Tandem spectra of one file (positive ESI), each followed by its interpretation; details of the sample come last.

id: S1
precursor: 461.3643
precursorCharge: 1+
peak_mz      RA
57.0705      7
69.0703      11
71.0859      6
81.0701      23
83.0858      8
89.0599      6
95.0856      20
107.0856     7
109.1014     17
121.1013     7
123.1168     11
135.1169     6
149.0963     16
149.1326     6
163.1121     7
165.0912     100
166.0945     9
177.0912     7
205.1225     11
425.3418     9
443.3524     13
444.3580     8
Composition C29H49O4+; not identified further. Likely class: Prenol lipids. (p = 1.00). Eluted at 327 s.

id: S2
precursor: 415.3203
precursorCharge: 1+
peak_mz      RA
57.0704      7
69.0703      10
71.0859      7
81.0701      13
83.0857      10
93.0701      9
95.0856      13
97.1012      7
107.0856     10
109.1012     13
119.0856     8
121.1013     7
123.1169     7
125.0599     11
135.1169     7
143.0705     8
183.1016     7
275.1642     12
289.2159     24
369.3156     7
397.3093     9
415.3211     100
Composition C27H43O3+; not identified further. (p = 0.99). Eluted at 329 s.

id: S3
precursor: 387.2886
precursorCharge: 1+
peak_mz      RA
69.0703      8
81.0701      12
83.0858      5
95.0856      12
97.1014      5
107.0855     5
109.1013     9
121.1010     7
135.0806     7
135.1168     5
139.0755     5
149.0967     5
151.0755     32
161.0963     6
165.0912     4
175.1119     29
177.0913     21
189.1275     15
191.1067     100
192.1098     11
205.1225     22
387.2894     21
Composition C25H39O3+; not identified further. (p = 0.94). Eluted at 331 s.

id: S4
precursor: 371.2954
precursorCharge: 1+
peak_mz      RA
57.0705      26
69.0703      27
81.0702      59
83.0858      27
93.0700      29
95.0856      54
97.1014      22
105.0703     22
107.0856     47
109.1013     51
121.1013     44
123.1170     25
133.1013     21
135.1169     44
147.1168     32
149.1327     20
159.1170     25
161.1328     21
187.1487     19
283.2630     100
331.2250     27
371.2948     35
Composition C25H39O2+; not identified further. Likely class: Prenol lipids. (p = 1.00). Eluted at 334 s.

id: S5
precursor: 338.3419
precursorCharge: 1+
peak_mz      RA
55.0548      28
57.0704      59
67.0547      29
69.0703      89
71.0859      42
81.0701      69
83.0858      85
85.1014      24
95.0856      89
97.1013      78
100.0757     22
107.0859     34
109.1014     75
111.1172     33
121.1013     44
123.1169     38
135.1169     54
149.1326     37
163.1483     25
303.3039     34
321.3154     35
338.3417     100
Composition C22H44NO+; not identified further. Likely class: Fatty Acyls. (p = 1.00). Eluted at 338 s.

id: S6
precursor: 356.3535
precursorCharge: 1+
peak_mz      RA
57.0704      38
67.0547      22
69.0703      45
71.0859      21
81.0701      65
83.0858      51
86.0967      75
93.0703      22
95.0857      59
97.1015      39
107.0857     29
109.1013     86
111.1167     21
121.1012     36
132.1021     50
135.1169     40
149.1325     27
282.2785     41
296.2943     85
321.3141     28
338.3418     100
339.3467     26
Tentative composition C22H46NO2+. (p = 0.80). Eluted at 338 s.

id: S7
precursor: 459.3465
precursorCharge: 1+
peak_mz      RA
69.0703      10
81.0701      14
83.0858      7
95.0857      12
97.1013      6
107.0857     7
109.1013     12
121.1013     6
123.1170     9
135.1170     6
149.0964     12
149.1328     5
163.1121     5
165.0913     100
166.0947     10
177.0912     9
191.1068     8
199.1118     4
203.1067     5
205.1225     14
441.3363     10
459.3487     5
Composition C29H47O4+; not identified further. Likely class: Prenol lipids. (p = 1.00). Eluted at 340 s.

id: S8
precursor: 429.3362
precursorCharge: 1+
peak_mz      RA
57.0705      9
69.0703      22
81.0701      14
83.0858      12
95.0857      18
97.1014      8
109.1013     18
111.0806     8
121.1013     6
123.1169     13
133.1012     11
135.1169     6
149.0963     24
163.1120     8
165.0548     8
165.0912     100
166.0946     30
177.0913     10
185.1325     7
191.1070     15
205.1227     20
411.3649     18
Composition C28H45O3+; not identified further. (p = 0.98). Eluted at 342 s.

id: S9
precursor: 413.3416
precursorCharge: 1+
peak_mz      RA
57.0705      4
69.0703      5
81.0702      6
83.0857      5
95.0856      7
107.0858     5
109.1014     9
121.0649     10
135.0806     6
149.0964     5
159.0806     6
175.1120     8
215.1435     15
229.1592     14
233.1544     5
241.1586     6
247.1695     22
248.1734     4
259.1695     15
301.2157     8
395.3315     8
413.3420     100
Composition C28H45O2+; not identified further. (p = 0.97). Eluted at 342 s.

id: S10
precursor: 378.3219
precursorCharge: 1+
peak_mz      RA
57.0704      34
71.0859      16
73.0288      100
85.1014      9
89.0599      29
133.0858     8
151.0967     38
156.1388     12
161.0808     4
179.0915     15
Likely formula C20H40O5 ([M+NH4]+, ion C20H44NO5+). (p = 0.97). Eluted at 344 s.
Chance of each structure for C20H40O5 [M+NH4]+: CCCCCCCCCCCCCOCCOCCOCCOC=O (in silico) (0.17); none of these (0.83)

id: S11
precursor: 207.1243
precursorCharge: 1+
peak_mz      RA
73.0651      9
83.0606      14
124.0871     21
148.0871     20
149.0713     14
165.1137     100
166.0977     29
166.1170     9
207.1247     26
Likely formula C10H14N4O ([M+H]+, ion C10H15N4O+). (p = 0.79). Eluted at 345 s.

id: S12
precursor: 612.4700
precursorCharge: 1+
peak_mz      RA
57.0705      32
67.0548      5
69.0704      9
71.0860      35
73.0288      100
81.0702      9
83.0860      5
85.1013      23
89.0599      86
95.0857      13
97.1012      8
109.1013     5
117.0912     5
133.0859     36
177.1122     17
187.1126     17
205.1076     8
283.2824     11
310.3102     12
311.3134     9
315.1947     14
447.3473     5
Likely formula C31H62O10 ([M+NH4]+, ion C31H66NO10+). (p = 0.92). Eluted at 346 s.

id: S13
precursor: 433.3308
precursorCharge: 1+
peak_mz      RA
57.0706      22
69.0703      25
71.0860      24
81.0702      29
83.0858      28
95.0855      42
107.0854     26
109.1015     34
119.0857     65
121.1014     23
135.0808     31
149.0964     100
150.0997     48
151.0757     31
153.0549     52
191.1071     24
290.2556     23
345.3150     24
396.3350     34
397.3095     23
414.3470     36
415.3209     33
Tentative composition C27H45O4+. (p = 0.90). Eluted at 346 s.

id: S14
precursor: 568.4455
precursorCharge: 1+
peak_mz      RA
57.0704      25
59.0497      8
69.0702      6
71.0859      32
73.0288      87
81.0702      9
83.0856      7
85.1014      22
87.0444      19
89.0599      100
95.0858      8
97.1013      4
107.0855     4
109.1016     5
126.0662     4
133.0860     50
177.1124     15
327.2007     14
Likely formula C29H58O9 ([M+NH4]+, ion C29H62NO9+). (p = 0.95). Eluted at 346 s.

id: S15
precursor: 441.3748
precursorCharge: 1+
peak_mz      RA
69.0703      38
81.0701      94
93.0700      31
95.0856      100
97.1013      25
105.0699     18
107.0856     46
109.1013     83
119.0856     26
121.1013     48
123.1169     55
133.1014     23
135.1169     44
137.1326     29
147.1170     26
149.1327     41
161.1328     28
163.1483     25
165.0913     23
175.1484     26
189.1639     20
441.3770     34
Likely formula C30H48O2 ([M+H]+, ion C30H49O2+). Likely class: Prenol lipids. (p = 0.84). Eluted at 347 s.
Chance of each structure for C30H48O2 [M+H]+: allobetulone, CC1(C)CCC23CCC4(C)C(CCC5C6(C)CCC(=O)C(C)(C)C6CCC54C)C2C1OC3 (0.08); Canophyllal, CC1C(=O)CCC2C1(C)CCC1C2(C)CCC2(C)C3CC(C)(C)CCC3(C=O)CCC12C (0.06); none of these (0.86)

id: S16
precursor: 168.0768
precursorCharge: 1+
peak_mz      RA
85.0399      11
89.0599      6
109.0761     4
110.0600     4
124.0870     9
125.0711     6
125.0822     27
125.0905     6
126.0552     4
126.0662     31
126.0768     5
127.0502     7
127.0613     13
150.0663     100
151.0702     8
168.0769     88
Likely formula C7H9N3O2 ([M+H]+, ion C7H10N3O2+). (p = 0.95). Eluted at 347 s.
Chance of each structure for C7H9N3O2 [M+H]+: N-(6-methoxypyrimidin-4-yl)acetamide, COc1cc(NC(C)=O)ncn1 (0.06); CC(=O)c1c(N)nc(C)[nH]c1=O (in silico) (0.04); N-(2-methyl-6-oxo-1H-pyrimidin-4-yl)acetamide, CC(=O)Nc1cc(=O)[nH]c(C)n1 (in silico) (0.03); none of these (0.87)

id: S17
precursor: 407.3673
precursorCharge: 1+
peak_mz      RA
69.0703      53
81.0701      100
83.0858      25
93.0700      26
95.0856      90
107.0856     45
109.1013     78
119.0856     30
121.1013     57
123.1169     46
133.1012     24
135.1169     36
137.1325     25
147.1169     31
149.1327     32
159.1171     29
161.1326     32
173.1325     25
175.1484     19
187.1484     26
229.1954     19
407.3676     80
Composition C30H47+; not identified further. (p = 0.97). Eluted at 350 s.

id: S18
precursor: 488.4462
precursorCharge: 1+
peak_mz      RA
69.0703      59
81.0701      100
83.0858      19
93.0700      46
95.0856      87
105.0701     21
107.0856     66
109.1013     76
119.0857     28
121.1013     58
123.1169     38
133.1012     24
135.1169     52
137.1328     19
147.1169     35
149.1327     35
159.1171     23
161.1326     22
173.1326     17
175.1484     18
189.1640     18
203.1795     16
Likely formula C32H54O2 ([M+NH4]+, ion C32H58NO2+). (p = 0.89). Eluted at 350 s.

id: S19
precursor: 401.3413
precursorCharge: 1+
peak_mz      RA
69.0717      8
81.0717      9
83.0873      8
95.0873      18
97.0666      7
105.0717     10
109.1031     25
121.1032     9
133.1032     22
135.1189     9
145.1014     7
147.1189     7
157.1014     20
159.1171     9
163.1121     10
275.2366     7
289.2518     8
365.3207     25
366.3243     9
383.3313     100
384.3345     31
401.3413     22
Composition C27H45O2+; not identified further. (p = 1.00). Eluted at 350 s.

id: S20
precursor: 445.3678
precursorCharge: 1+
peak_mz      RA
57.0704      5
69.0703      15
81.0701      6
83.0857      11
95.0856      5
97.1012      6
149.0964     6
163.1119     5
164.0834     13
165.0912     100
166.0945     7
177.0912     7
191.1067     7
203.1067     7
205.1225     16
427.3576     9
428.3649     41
Composition C29H49O3+; not identified further. Likely class: Prenol lipids. (p = 1.00). Eluted at 352 s.

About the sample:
Organism: Rattus norvegicus
Instrument: Q Exactive
Study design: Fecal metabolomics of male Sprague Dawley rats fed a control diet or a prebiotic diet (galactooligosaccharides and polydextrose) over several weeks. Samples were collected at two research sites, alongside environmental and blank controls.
This injection: material: feces
Study: ONR RatStudy
Tags: Sleep Deprivation
Accession: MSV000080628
